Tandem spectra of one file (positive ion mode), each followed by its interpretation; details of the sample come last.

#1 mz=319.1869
[(319.1868, 21) C14H27N2O6+ (precursor) | (258.1340, 13) C12H20NO5+ | (146.0813, 36) C6H12NO3+ | (128.0707, 17) C6H10NO2+ | (114.0551, 4) | (113.0598, 100) C6H9O2+ | (96.0446, 3) | (95.0493, 9) C6H7O+ | (86.0602, 6) C4H8NO+ | (85.0650, 14) C5H9O+]
What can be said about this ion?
Best ion formula, uncertain: C14H27N2O6+. Confidence 0.69. Observed at 86 s.

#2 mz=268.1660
[(268.1660, 63) C13H22N3O3+ (precursor) | (251.1388, 5) C13H19N2O3+ | (226.1553, 36) C11H20N3O2+ | (209.1287, 100) C11H17N2O2+ | (126.0914, 5) C7H12NO+ | (125.0711, 8) C6H9N2O+ | (84.0810, 5) C5H10N+]
Annotation?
Likely formula C13H21N3O3 ([M+H]+, ion C13H22N3O3+). Confidence 0.95. Observed at 87 s.
Ranked candidates for C13H21N3O3 [M+H]+: CC(=O)NCCCCC1NC(=O)C2CCCN2C1=O (in silico) 0.21 | something else 0.79

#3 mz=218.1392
[(218.1389, 76) C10H20NO4+ (precursor) | (200.1283, 79) C10H18NO3+ | (188.1279, 10) C9H18NO3+ | (182.1177, 19) C10H16NO2+ | (170.1180, 9) C9H16NO2+ | (132.0479, 9) | (128.0706, 18) C6H10NO2+ | (113.0598, 100) C6H9O2+ | (106.0864, 95) C4H12NO2+ | (104.0530, 16) | (95.0492, 19) C6H7O+ | (88.0759, 91) C4H10NO+ | (87.0265, 4) | (85.0650, 12) C5H9O+]
What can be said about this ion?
The ion is C10H20NO4+. Confidence 1.00. Observed at 88 s.

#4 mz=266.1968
[(237.9085, 20) | (203.1279, 57) C10H19O4+ | (185.1174, 32) C10H17O3+ | (131.0706, 68) C6H11O3+ | (115.0756, 92) C6H11O2+ | (113.0598, 100) C6H9O2+ | (101.0599, 13) C5H9O2+ | (89.0598, 10) C4H9O2+ | (85.0648, 8) C5H9O+ | (85.0404, 6) | (84.9599, 14)]
Identity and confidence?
Best ion formula, uncertain: C12H28NO5+. Confidence 0.68. Observed at 90 s.

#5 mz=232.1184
[(232.1182, 8) C10H18NO5+ (precursor) | (172.0973, 5) C8H14NO3+ | (120.0657, 6) C4H10NO3+ | (113.0599, 100) C6H9O2+ | (102.0552, 65) C4H8NO2+ | (95.0493, 20) C6H7O+ | (85.0651, 7) C5H9O+ | (83.0493, 3)]
Which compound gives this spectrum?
Likely formula C10H17NO5 ([M+H]+, ion C10H18NO5+). Confidence 0.85. Observed at 91 s.
Ranked candidates for C10H17NO5 [M+H]+: CC(=CC(=O)N(O)CCCC(=O)O)CCO (in silico) 0.18 | something else 0.82

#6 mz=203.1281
[(131.0704, 40) C6H11O3+ | (115.0755, 100) C6H11O2+ | (113.0598, 29) C6H9O2+ | (89.0599, 40) C4H9O2+]
What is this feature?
The ion is C10H19O4+. Confidence 1.00. May be an in-source fragment of scan 4. Observed at 93 s.

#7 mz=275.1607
[(243.1340, 5) C11H19N2O4+ | (210.9514, 4) | (163.1082, 6) C6H15N2O3+ | (145.0971, 14) C6H13N2O2+ | (131.0818, 8) C5H11N2O2+ | (130.0865, 13) C6H12NO2+ | (128.0705, 11) C6H10NO2+ | (114.0552, 4) C5H8NO2+ | (113.0598, 100) C6H9O2+ | (100.0757, 3) | (95.0492, 9) C6H7O+ | (86.0605, 4) | (85.0763, 18) C4H9N2+ | (85.0650, 18) C5H9O+]
Annotation?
Likely formula C12H22N2O5 ([M+H]+, ion C12H23N2O5+). Likely class: Carboxylic acids and derivatives. Confidence 0.97. Observed at 96 s.
Ranked candidates for C12H22N2O5 [M+H]+: COC(=O)C(N)CCCN(O)C(=O)C=C(C)CCO (in silico) 0.19 | something else 0.81

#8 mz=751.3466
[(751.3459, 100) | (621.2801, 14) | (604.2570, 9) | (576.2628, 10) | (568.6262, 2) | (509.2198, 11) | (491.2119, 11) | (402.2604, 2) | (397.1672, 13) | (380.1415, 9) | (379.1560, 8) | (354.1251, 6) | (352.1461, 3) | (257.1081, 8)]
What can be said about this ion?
Unknown. Observed at 100 s.

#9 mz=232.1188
[(232.1167, 13) C10H18NO5+ (precursor) | (214.1071, 11) C10H16NO4+ | (158.0818, 4) C7H12NO3+ | (127.0391, 8) C6H7O3+ | (120.0655, 9) C4H10NO3+ | (120.0481, 4) | (116.0706, 5) C5H10NO2+ | (113.0599, 100) C6H9O2+ | (102.0918, 4) | (102.0552, 43) C4H8NO2+ | (100.0392, 4) | (95.0493, 16) C6H7O+ | (88.0761, 5) C4H10NO+ | (85.0652, 9) C5H9O+]
Best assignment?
Likely formula C10H17NO5 ([M+H]+, ion C10H18NO5+). Confidence 0.90. Observed at 101 s.

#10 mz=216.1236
[(198.1126, 5) C10H16NO3+ | (157.0262, 12) | (113.0598, 100) C6H9O2+ | (104.1071, 11) C5H14NO+ | (95.0493, 12) C6H7O+ | (86.0967, 6) C5H12N+ | (86.0603, 16) C4H8NO+ | (85.0650, 19) C5H9O+]
What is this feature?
The ion is C10H18NO4+. Confidence 1.00. Observed at 102 s.

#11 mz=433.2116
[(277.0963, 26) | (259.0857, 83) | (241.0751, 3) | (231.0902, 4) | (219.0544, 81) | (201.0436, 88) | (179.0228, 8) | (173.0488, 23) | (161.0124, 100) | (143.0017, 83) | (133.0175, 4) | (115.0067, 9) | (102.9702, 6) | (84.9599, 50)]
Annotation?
Not annotated. Observed at 104 s.

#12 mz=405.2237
[(405.2230, 11) C18H33N2O8+ (precursor) | (387.2126, 6) C18H31N2O7+ | (369.2025, 10) C18H29N2O6+ | (257.1499, 17) C12H21N2O4+ | (225.1242, 8) C11H17N2O3+ | (163.1079, 8) C6H15N2O3+ | (145.0972, 15) C6H13N2O2+ | (131.0816, 10) C5H11N2O2+ | (130.0864, 14) C6H12NO2+ | (128.0708, 12) C6H10NO2+ | (114.0553, 5) C5H8NO2+ | (113.0598, 100) C6H9O2+ | (95.0493, 21) C6H7O+ | (85.0762, 12) C4H9N2+]
Annotation?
Likely formula C18H32N2O8 ([M+H]+, ion C18H33N2O8+). Confidence 0.94. Observed at 109 s.
Ranked candidates for C18H32N2O8 [M+H]+: COC(=O)C(CCCN(O)C(=O)C=C(C)CCO)NC(=O)CC(C)(O)CCO (in silico) 0.14 | something else 0.86

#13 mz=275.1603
[(275.1617, 7) C12H23N2O5+ (precursor) | (243.1341, 6) C11H19N2O4+ | (163.1077, 7) C6H15N2O3+ | (145.0972, 17) C6H13N2O2+ | (131.0815, 9) C5H11N2O2+ | (130.0863, 16) C6H12NO2+ | (128.0706, 14) C6H10NO2+ | (114.0553, 5) C5H8NO2+ | (113.0598, 100) C6H9O2+ | (100.0758, 5) C5H10NO+ | (95.0492, 13) C6H7O+ | (86.0602, 3) | (85.0762, 26) C4H9N2+ | (85.0650, 18) C5H9O+]
What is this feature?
The ion is C12H23N2O5+. Confidence 0.99. Observed at 117 s.

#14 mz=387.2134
[(369.2024, 11) C18H29N2O6+ | (275.1598, 10) C12H23N2O5+ | (257.1503, 6) C12H21N2O4+ | (243.1343, 7) C11H19N2O4+ | (145.0975, 11) C6H13N2O2+ | (131.0818, 10) C5H11N2O2+ | (128.0706, 28) C6H10NO2+ | (127.0391, 6) C6H7O3+ | (114.0554, 6) C5H8NO2+ | (113.0598, 100) C6H9O2+ | (95.0493, 18) C6H7O+ | (86.0602, 15) C4H8NO+ | (85.0763, 8) C4H9N2+ | (85.0650, 22) C5H9O+]
What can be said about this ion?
Best ion formula, uncertain: C18H31N2O7+. Confidence 0.70. Observed at 119 s.

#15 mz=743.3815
[(743.3722, 30) | (725.3713, 30) C33H53N6O12+ | (243.1331, 12) C9H17N5O3+• | (242.1126, 6) | (213.1234, 11) C10H17N2O3+ | (131.0816, 19) C5H11N2O2+ | (114.0633, 12) | (114.0552, 13) C5H8NO2+ | (113.0598, 100) C6H9O2+ | (96.0445, 9) C5H6NO+ | (95.0493, 29) C6H7O+ | (86.0602, 60) C4H8NO+ | (85.0761, 11) C4H9N2+ | (85.0650, 16) C5H9O+]
What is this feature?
Likely formula C33H54N6O13 ([M+H]+, ion C33H55N6O13+). Likely class: Carboxylic acids and derivatives. Confidence 0.95. Observed at 120 s.

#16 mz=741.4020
[(741.4023, 75) C34H57N6O12+ (precursor) | (369.2032, 8) | (257.1499, 13) C12H21N2O4+ | (145.0972, 15) C6H13N2O2+ | (131.0816, 10) C5H11N2O2+ | (127.0866, 11) | (114.0551, 8) C5H8NO2+ | (113.0598, 100) C6H9O2+ | (99.0918, 14) C5H11N2+ | (95.0492, 22) C6H7O+ | (86.0602, 56) C4H8NO+ | (85.0650, 20) C5H9O+ | (84.0810, 20) C5H10N+ | (82.0653, 7) C5H8N+]
Annotation?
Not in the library, but it fragments like desferricoprogen B (CC(=CC(=O)N(O)CCCC(N)C(=O)OCCC(C)=CC(=O)N(O)CCCC1NC(=O)C(CCCN(O)C(=O)C=C(C)CCO)NC1=O)CCO) offset by +14.0157 = +CH2. Formula C34H56N6O12, [M+H]+. Probably one more CH2 (methylated form or homolog); the site is not known. Treat the relationship as a lead only. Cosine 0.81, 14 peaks. Observed at 124 s.

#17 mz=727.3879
[(727.3873, 48) C33H55N6O12+ (precursor) | (615.3350, 3) | (373.2082, 3) | (355.1922, 9) C23H23N4+ | (243.1327, 12) C9H17N5O3+• | (225.1228, 5) C11H17N2O3+ | (131.0816, 15) C5H11N2O2+ | (114.0551, 11) C5H8NO2+ | (113.0598, 100) C6H9O2+ from *C(=O)C=C(C)CCO | (96.0445, 9) C5H6NO+ | (95.0492, 20) C6H7O+ | (86.0602, 28) C4H8NO+ | (85.0761, 7) C4H9N2+ | (85.0650, 15) C5H9O+ from *C=C(C)CCO]
Identity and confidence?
Level 2: desferricoprogen B | C33H54N6O12 | [M+H]+ | CC(=CC(=O)N(O)CCCC(N)C(=O)OCCC(C)=CC(=O)N(O)CCCC1NC(=O)C(CCCN(O)C(=O)C=C(C)CCO)NC1=O)CCO. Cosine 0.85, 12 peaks. Observed at 126 s.

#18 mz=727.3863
[(727.3885, 50) C33H55N6O12+ (precursor) | (709.3765, 4) | (615.3356, 3) | (355.1905, 7) C22H27O4+ | (243.1324, 13) C9H17N5O3+• | (225.1220, 5) | (131.0816, 15) C5H11N2O2+ | (114.0553, 11) C5H8NO2+ | (113.0598, 100) C6H9O2+ from *C(=O)C=C(C)CCO | (96.0446, 9) C5H6NO+ | (95.0493, 19) C6H7O+ | (86.0602, 23) C4H8NO+ | (85.0762, 7) C4H9N2+ | (85.0650, 15) C5H9O+ from *C=C(C)CCO]
Identity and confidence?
Level 2: desferricoprogen B | C33H54N6O12 | [M+H]+ | C(CC1NC(=O)C(CCCN(O)C(=O)C=C(C)CCOC(=O)C(N)CCCN(O)C(=O)C=C(C)CCO)NC1=O)CN(O)C(=O)C=C(C)CCO. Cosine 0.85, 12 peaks. Observed at 132 s.

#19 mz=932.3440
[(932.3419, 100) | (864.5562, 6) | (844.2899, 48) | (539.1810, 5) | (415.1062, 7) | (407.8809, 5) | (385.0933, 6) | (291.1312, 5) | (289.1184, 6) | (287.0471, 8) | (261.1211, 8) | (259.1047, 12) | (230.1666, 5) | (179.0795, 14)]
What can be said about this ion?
Unassigned. Observed at 134 s.

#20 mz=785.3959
[(785.3969, 100) C35H57N6O14+ (precursor) | (724.3482, 7) | (226.1193, 7) C10H16N3O3+ | (193.0974, 7) C10H13N2O2+ | (131.0814, 8) C5H11N2O2+ | (127.0390, 12) C6H7O3+ | (126.0550, 8) C6H8NO2+ | (116.0705, 13) C5H10NO2+ | (114.0552, 50) C5H8NO2+ | (113.0598, 98) C6H9O2+ | (96.0445, 8) C5H6NO+ | (95.0492, 39) C6H7O+ | (86.0602, 66) C4H8NO+ | (85.0650, 14) C5H9O+]
What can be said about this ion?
Likely formula C35H56N6O14 ([M+H]+, ion C35H57N6O14+). Confidence 0.96. Observed at 136 s.
Ranked candidates for C35H56N6O14 [M+H]+: Deferrihydroxycoprogen, CC(=O)NC(CCCN(O)C(=O)C=C(C)C(O)CO)C(=O)OCCC(C)=CC(=O)N(O)CCCC1N=C(O)C(CCCN(O)C(=O)C=C(C)CCO)N=C1O 0.16 | CC(=CC(=O)N(O)CCCC(C(=O)OCCC(C)=CC(=O)N(O)CCCC1N=C(O)C(CCCN(O)C(=O)C=C(C)CC(=O)O)N=C1O)[N+](C)(C)[O-])CCO (in silico) 0.04 | something else 0.80

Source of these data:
Organism: Eutypa lata
MS platform: Q Exactive
Preparation in this study: Fungal culture extracts analysed by LC-MS on a Q Exactive.
This injection: extract: culture extract
Title: Fungal siderophores with iron-addition
